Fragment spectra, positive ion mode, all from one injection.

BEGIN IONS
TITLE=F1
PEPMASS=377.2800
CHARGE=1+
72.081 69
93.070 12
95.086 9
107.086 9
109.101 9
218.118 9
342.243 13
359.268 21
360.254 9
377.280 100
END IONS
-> Composition C22H37N2O3+; not identified further. Retention time: 4.2 min.
Peak formulas, by exact mass: 72.081 C4H10N+; 93.070 C7H9+; 95.086 C7H11+; 107.086 C8H11+; 109.101 C8H13+; 218.118 C13H16NO2+; 342.243 C22H32NO2+ (loss of H2O + NH3); 360.254 C22H34NO3+ (loss of NH3); 377.280 C22H37N2O3+ precursor

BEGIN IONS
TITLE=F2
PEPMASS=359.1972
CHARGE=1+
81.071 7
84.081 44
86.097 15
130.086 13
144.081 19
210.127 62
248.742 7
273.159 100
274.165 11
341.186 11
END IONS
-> Composition C20H27N2O4+; not identified further. Retention time: 3.8 min.
Peak formulas, by exact mass: 81.071 C6H9+; 84.081 C5H10N+; 86.097 C5H12N+; 130.086 C6H12NO2+; 144.081 C10H10N+; 210.127 C15H16N+; 273.159 C16H21N2O2+ (loss of C4H6O2); 341.186 C20H25N2O3+ (loss of H2O)

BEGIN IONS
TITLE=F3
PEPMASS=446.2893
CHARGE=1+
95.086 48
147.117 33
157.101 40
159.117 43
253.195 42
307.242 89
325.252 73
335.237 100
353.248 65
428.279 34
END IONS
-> Composition C26H40NO5+; not identified further. Class: Steroids and steroid derivatives. Retention time: 4.2 min.
Peak formulas, by exact mass: 95.086 C7H11+; 147.117 C11H15+; 157.101 C12H13+; 159.117 C12H15+; 253.195 C19H25+; 307.242 C23H31+; 325.252 C23H33O+; 335.237 C24H31O+; 353.248 C24H33O2+ (loss of C2H7NO3); 428.279 C26H38NO4+ (loss of H2O)

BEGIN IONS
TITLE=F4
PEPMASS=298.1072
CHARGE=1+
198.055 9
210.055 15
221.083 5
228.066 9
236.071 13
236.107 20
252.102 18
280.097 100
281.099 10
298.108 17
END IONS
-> Likely formula C17H15NO4 ([M+H]+, ion C17H16NO4+). Class: Isoquinolines and derivatives. Retention time: 4.1 min.
Peak formulas, by exact mass: 198.055 C12H8NO2+; 210.055 C13H8NO2+ (loss of C4H8O2); 228.066 C13H10NO3+ (loss of C4H6O); 236.071 C15H10NO2+ (loss of C2H6O2); 236.107 C16H14NO+ (loss of CH2O3); 252.102 C16H14NO2+ (loss of CH2O2); 280.097 C17H14NO3+ (loss of H2O); 298.108 C17H16NO4+ precursor
Possible structures for C17H15NO4 [M+H]+ (probability): O=C(O)CCCCN1C(=O)c2cccc3cccc(c23)C1=O (in silico) 0.20; other 0.80

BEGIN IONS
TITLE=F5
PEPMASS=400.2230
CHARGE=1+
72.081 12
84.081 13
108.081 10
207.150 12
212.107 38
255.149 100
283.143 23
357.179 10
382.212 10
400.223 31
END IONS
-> Best formula C22H29N3O4 as [M+H]+; not identified further. Retention time: 3.1 min.
Peak formulas, by exact mass: 72.081 C4H10N+; 84.081 C5H10N+; 108.081 C7H10N+; 207.150 C12H19N2O+; 212.107 C14H14NO+; 255.149 C16H19N2O+; 283.143 C17H19N2O2+; 382.212 C22H28N3O3+ (loss of H2O); 400.223 C22H30N3O4+ precursor

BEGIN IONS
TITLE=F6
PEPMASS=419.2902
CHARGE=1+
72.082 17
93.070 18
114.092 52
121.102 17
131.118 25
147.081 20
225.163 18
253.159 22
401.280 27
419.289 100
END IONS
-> Composition C24H39N2O4+; not identified further. Retention time: 4.0 min.
Peak formulas, by exact mass: 72.082 C4H10N+; 93.070 C7H9+; 114.092 C6H12NO+; 121.102 C9H13+; 131.118 C6H15N2O+; 147.081 C10H11O+; 225.163 C17H21+; 401.280 C24H37N2O3+ (loss of H2O); 419.289 C24H39N2O4+ precursor

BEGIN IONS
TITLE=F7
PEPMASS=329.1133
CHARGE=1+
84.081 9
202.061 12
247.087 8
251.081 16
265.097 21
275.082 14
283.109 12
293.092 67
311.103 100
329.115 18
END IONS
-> Likely formula C17H16N2O5 ([M+H]+, ion C17H17N2O5+). Class: Harmala alkaloids. Retention time: 3.8 min.
Peak formulas, by exact mass: 84.081 C5H10N+; 247.087 C16H11N2O+ (loss of CH6O4); 251.081 C15H11N2O2+ (loss of C2H6O3); 265.097 C16H13N2O2+ (loss of CH2O2 + H2O); 275.082 C17H11N2O2+ (loss of 3 H2O); 283.109 C16H15N2O3+ (loss of CH2O2); 293.092 C17H13N2O3+ (loss of 2 H2O); 311.103 C17H15N2O4+ (loss of H2O); 329.115 C17H17N2O5+ precursor
Possible structures for C17H16N2O5 [M+H]+ (probability): O=C(O)c1cc2c([nH]c3ccccc32)c(C(=O)CCC(O)CO)n1 (in silico) 0.17; other 0.83

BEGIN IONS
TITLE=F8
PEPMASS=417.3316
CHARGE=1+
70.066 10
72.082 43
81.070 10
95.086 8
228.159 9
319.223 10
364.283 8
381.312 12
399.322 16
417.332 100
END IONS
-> Composition C22H45N2O5+; not identified further. Retention time: 3.8 min.
Peak formulas, by exact mass: 70.066 C4H8N+; 72.082 C4H10N+; 81.070 C6H9+; 95.086 C7H11+; 319.223 C15H31N2O5+ (loss of C7H14); 381.312 C22H41N2O3+ (loss of 2 H2O); 399.322 C22H43N2O4+ (loss of H2O); 417.332 C22H45N2O5+ precursor

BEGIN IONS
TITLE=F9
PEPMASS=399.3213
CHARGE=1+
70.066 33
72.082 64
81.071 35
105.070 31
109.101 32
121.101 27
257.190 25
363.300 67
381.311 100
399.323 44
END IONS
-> Likely formula C22H42N2O4 ([M+H]+, ion C22H43N2O4+). Retention time: 4.1 min.
Peak formulas, by exact mass: 70.066 C4H8N+; 72.082 C4H10N+; 81.071 C6H9+; 105.070 C8H9+; 109.101 C8H13+; 121.101 C9H13+; 363.300 C22H39N2O2+ (loss of 2 H2O); 381.311 C22H41N2O3+ (loss of H2O); 399.323 C22H43N2O4+ precursor
Possible structures for C22H42N2O4 [M+H]+ (probability): CCCCCC(O)C=CC1C(O)CC(O)C1CCCCC(=O)NCCCCN (in silico) 0.17; other 0.83

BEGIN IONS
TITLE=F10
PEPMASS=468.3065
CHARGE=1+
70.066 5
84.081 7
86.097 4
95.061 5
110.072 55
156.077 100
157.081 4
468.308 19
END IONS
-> Composition C24H42N3O6+; not identified further. Class: Carboxylic acids and derivatives. Retention time: 3.4 min.
Peak formulas, by exact mass: 70.066 C4H8N+; 84.081 C5H10N+; 86.097 C5H12N+; 95.061 C5H7N2+; 110.072 C5H8N3+; 156.077 C6H10N3O2+; 468.308 C24H42N3O6+ precursor

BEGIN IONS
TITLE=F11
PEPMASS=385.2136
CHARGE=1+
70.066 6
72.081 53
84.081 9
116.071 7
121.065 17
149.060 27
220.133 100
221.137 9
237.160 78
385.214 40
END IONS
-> Composition C22H29N2O4+; not identified further. Retention time: 3.5 min.
Peak formulas, by exact mass: 70.066 C4H8N+; 72.081 C4H10N+; 84.081 C5H10N+; 116.071 C5H10NO2+; 121.065 C8H9O+; 149.060 C9H9O2+; 220.133 C13H18NO2+; 237.160 C13H21N2O2+; 385.214 C22H29N2O4+ precursor

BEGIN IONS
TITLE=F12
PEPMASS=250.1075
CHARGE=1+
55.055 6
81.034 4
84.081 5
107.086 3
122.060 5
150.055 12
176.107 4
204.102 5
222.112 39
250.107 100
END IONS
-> Composition C13H16NO4+; not identified further. Retention time: 3.4 min.
Peak formulas, by exact mass: 55.055 C4H7+; 81.034 C5H5O+; 84.081 C5H10N+; 107.086 C8H11+; 122.060 C7H8NO+; 150.055 C8H8NO2+; 176.107 C11H14NO+ (loss of C2H2O3); 204.102 C12H14NO2+ (loss of CH2O2); 222.112 C12H16NO3+ (loss of CO); 250.107 C13H16NO4+ precursor

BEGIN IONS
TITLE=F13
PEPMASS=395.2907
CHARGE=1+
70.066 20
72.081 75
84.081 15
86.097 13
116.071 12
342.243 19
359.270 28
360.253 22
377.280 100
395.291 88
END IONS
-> Likely formula C22H38N2O4 ([M+H]+, ion C22H39N2O4+). Retention time: 3.3 min.
Peak formulas, by exact mass: 70.066 C4H8N+; 72.081 C4H10N+; 84.081 C5H10N+; 86.097 C5H12N+; 116.071 C5H10NO2+; 342.243 C22H32NO2+ (loss of 2 H2O + NH3); 359.270 C22H35N2O2+ (loss of 2 H2O); 360.253 C22H34NO3+ (loss of H2O + NH3); 377.280 C22H37N2O3+ (loss of H2O); 395.291 C22H39N2O4+ precursor

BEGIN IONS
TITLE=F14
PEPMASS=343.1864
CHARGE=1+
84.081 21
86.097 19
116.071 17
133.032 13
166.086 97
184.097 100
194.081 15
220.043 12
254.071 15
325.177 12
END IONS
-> Likely formula C16H26N2O6 ([M+H]+, ion C16H27N2O6+). Retention time: 3.3 min.
Peak formulas, by exact mass: 84.081 C5H10N+; 86.097 C5H12N+; 116.071 C5H10NO2+; 166.086 C9H12NO2+; 184.097 C9H14NO3+; 194.081 C10H12NO3+; 325.177 C16H25N2O5+ (loss of H2O)
Possible structures for C16H26N2O6 [M+H]+ (probability): CCC(C)C(NC(=O)C1CCCN1C(=O)CCCC(=O)O)C(=O)O (in silico) 0.10; other 0.90

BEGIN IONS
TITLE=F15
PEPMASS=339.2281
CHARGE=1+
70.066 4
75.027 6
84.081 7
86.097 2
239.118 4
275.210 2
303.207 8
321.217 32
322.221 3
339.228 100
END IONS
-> Likely formula C18H30N2O4 ([M+H]+, ion C18H31N2O4+). Retention time: 3.3 min.
Peak formulas, by exact mass: 70.066 C4H8N+; 84.081 C5H10N+; 86.097 C5H12N+; 303.207 C18H27N2O2+ (loss of 2 H2O); 321.217 C18H29N2O3+ (loss of H2O); 339.228 C18H31N2O4+ precursor

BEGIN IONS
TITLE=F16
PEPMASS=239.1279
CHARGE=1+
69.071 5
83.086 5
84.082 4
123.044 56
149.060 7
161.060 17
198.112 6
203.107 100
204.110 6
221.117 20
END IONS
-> Likely formula C13H18O4 ([M+H]+, ion C13H19O4+). Retention time: 3.7 min.
Peak formulas, by exact mass: 69.071 C5H9+; 83.086 C6H11+; 123.044 C7H7O2+; 149.060 C9H9O2+ (loss of C4H10O2); 161.060 C10H9O2+ (loss of C3H10O2); 203.107 C13H15O2+ (loss of 2 H2O); 221.117 C13H17O3+ (loss of H2O)
Possible structures for C13H18O4 [M+H]+ (probability): 7-(3,5-dihydroxyphenyl)heptanoic acid, O=C(O)CCCCCCc1cc(O)cc(O)c1 (in silico) 0.19; other 0.81

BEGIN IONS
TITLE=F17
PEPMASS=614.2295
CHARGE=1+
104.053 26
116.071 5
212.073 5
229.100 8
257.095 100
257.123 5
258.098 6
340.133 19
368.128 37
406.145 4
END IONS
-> No annotation. Retention time: 3.9 min.

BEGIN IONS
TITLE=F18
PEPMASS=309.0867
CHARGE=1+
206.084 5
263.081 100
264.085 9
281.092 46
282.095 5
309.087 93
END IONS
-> Composition C17H13N2O4+; not identified further. Retention time: 3.8 min.
Peak formulas, by exact mass: 263.081 C16H11N2O2+ (loss of CH2O2); 281.092 C16H13N2O3+ (loss of CO); 309.087 C17H13N2O4+ precursor

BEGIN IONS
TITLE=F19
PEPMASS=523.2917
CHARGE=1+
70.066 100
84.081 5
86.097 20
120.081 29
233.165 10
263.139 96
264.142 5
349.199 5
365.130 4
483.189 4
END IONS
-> Likely formula C29H38N4O5 ([M+H]+, ion C29H39N4O5+). Retention time: 3.7 min.
Peak formulas, by exact mass: 70.066 C4H8N+; 84.081 C5H10N+; 86.097 C5H12N+; 120.081 C8H10N+; 233.165 C14H21N2O+; 263.139 C14H19N2O3+
Possible structures for C29H38N4O5 [M+H]+ (probability): CCC(C)C(NC(=O)C(N)Cc1ccccc1)C(=O)N1CCCC1C(=O)NC(Cc1ccccc1)C(=O)O (in silico) 0.05; CC(C)CC(N)C(=O)NC(Cc1ccccc1)C(=O)N1CCCC1C(=O)NC(Cc1ccccc1)C(=O)O (in silico) 0.05; CC(C)CC(NC(=O)C(N)Cc1ccccc1)C(=O)N1CCCC1C(=O)NC(Cc1ccccc1)C(=O)O (in silico) 0.03; other 0.87

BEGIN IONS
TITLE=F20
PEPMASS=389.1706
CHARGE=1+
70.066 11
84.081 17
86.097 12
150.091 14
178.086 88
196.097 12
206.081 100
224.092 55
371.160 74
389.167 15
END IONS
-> Composition C20H25N2O6+; not identified further. Class: Carboxylic acids and derivatives. Retention time: 3.1 min.
Peak formulas, by exact mass: 70.066 C4H8N+; 84.081 C5H10N+; 86.097 C5H12N+; 150.091 C9H12NO+; 178.086 C10H12NO2+; 196.097 C10H14NO3+; 206.081 C11H12NO3+; 224.092 C11H14NO4+; 371.160 C20H23N2O5+ (loss of H2O); 389.167 C20H25N2O6+ precursor

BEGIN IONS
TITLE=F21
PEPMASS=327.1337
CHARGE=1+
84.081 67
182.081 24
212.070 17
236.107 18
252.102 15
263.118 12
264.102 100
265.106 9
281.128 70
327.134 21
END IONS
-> Likely formula C18H18N2O4 ([M+H]+, ion C18H19N2O4+). Retention time: 3.1 min.
Peak formulas, by exact mass: 84.081 C5H10N+; 182.081 C9H12NO3+; 212.070 C13H10NO2+; 236.107 C16H14NO+ (loss of C2H5NO3); 252.102 C16H14NO2+ (loss of C2H5NO2); 263.118 C17H15N2O+ (loss of CH2O2 + H2O); 264.102 C17H14NO2+ (loss of CH5NO2); 281.128 C17H17N2O2+ (loss of CH2O2); 327.134 C18H19N2O4+ precursor
Possible structures for C18H18N2O4 [M+H]+ (probability): NC(CCCCN1C(=O)c2cccc3cccc(c23)C1=O)C(=O)O (in silico) 0.18; other 0.82

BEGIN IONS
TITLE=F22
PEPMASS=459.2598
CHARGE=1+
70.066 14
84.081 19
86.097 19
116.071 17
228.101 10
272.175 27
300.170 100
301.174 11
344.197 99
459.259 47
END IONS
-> Composition C24H35N4O5+; not identified further. Another ion of the same compound would help confirm this. Retention time: 3.2 min.
Peak formulas, by exact mass: 70.066 C4H8N+; 84.081 C5H10N+; 86.097 C5H12N+; 116.071 C5H10NO2+; 272.175 C16H22N3O+; 300.170 C17H22N3O2+; 344.197 C19H26N3O3+; 459.259 C24H35N4O5+ precursor

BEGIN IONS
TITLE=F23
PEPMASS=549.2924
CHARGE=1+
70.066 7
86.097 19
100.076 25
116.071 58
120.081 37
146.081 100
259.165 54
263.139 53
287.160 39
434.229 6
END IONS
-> Likely formula C27H40N4O8 ([M+H]+, ion C27H41N4O8+). Retention time: 3.2 min.
Peak formulas, by exact mass: 70.066 C4H8N+; 86.097 C5H12N+; 100.076 C5H10NO+; 116.071 C5H10NO2+; 120.081 C8H10N+; 146.081 C6H12NO3+; 259.165 C12H23N2O4+; 263.139 C14H19N2O3+; 287.160 C13H23N2O5+; 434.229 C22H32N3O6+

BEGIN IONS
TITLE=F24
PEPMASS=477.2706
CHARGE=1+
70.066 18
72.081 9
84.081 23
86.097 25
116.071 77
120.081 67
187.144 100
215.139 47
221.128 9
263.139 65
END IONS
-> Likely formula C24H36N4O6 ([M+H]+, ion C24H37N4O6+). Class: Polypeptides. Retention time: 3.1 min.
Peak formulas, by exact mass: 70.066 C4H8N+; 72.081 C4H10N+; 84.081 C5H10N+; 86.097 C5H12N+; 116.071 C5H10NO2+; 120.081 C8H10N+; 187.144 C9H19N2O2+; 215.139 C10H19N2O3+; 221.128 C12H17N2O2+; 263.139 C14H19N2O3+
Possible structures for C24H36N4O6 [M+H]+ (probability): CCC(C)C(NC(=O)C(N)C(C)O)C(=O)NC(Cc1ccccc1)C(=O)N1CCCC1C(=O)O (in silico) 0.19; CC(C)CC(NC(=O)C(N)C(C)O)C(=O)NC(Cc1ccccc1)C(=O)N1CCCC1C(=O)O (in silico) 0.03; other 0.78

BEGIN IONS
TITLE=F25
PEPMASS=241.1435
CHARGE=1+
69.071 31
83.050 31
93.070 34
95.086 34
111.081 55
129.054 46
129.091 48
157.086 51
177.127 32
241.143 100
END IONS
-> Formula only (level 4): C13H20O4, [M+H]+. Retention time: 3.1 min.
Peak formulas, by exact mass: 69.071 C5H9+; 83.050 C5H7O+; 93.070 C7H9+; 95.086 C7H11+; 111.081 C7H11O+; 129.054 C6H9O3+; 129.091 C7H13O2+; 157.086 C8H13O3+ (loss of C5H8O); 177.127 C12H17O+ (loss of CH2O2 + H2O); 241.143 C13H21O4+ precursor

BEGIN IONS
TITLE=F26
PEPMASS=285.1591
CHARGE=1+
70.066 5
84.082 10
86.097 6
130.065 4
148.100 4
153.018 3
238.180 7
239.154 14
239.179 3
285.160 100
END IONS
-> Composition C17H21N2O2+; not identified further. Retention time: 3.0 min.
Peak formulas, by exact mass: 70.066 C4H8N+; 84.082 C5H10N+; 86.097 C5H12N+; 130.065 C9H8N+; 148.100 C9H12N2+•; 239.154 C16H19N2+ (loss of CH2O2); 285.160 C17H21N2O2+ precursor
Possible structures for C17H20N2O2 [M+H]+ (probability): 3-phenyl-2-(3-pyridin-3-ylpropylamino)propanoic acid, O=C(O)C(Cc1ccccc1)NCCCc1cccnc1 0.24; other 0.76

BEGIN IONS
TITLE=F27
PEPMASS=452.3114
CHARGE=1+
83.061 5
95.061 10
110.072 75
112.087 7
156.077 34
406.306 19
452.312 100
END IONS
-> Likely formula C24H41N3O5 ([M+H]+, ion C24H42N3O5+). Class: Carboxylic acids and derivatives. Retention time: 4.0 min.
Peak formulas, by exact mass: 83.061 C4H7N2+; 95.061 C5H7N2+; 110.072 C5H8N3+; 112.087 C5H10N3+; 156.077 C6H10N3O2+; 406.306 C23H40N3O3+ (loss of CH2O2); 452.312 C24H42N3O5+ precursor
Possible structures for C24H41N3O5 [M+H]+ (probability): O=C(O)CCCCCCCCCCCCCCCCC(=O)NC(Cc1cnc[nH]1)C(=O)O (in silico) 0.09; O=C(CCCCCCCC1OC1CCCCCCCCO)NC(Cc1cnc[nH]1)C(=O)O (in silico) 0.05; other 0.86

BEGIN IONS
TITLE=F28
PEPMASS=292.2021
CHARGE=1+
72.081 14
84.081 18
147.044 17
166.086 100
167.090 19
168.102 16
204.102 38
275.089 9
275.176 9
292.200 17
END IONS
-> Composition C16H26N3O2+; not identified further. Retention time: 3.0 min.
Peak formulas, by exact mass: 72.081 C4H10N+; 84.081 C5H10N+; 147.044 C9H7O2+; 166.086 C9H12NO2+; 168.102 C9H14NO2+; 204.102 C12H14NO2+ (loss of C4H12N2); 275.176 C16H23N2O2+ (loss of NH3); 292.200 C16H26N3O2+ precursor

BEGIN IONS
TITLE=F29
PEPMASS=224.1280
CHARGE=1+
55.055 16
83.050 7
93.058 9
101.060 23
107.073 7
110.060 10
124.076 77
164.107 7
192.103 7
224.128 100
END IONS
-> Composition C12H18NO3+; not identified further. Retention time: 3.8 min.
Peak formulas, by exact mass: 55.055 C4H7+; 83.050 C5H7O+; 93.058 C6H7N+•; 101.060 C5H9O2+; 110.060 C6H8NO+; 124.076 C7H10NO+; 164.107 C10H14NO+ (loss of C2H4O2); 192.103 C11H14NO2+ (loss of CH4O); 224.128 C12H18NO3+ precursor

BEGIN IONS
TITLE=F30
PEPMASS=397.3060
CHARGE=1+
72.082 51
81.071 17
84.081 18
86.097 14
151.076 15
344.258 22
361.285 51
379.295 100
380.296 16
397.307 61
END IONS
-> Likely formula C22H40N2O4 ([M+H]+, ion C22H41N2O4+). Retention time: 3.6 min.
Peak formulas, by exact mass: 72.082 C4H10N+; 81.071 C6H9+; 84.081 C5H10N+; 86.097 C5H12N+; 151.076 C9H11O2+; 344.258 C22H34NO2+ (loss of 2 H2O + NH3); 361.285 C22H37N2O2+ (loss of 2 H2O); 379.295 C22H39N2O3+ (loss of H2O); 397.307 C22H41N2O4+ precursor

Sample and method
Sample origin: Rattus norvegicus
Mass spectrometer: Q Exactive
Extract: methanol-water methanol-water (1:1)
Strain: Sprague Dawley
Time: time point 1
Treatment: control diet
Method: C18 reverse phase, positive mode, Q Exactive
Latitude and longitude as deposited: 42.06 N, 87.67 W
Material: feces
Dataset: ONR Primary - Stool and Plasma
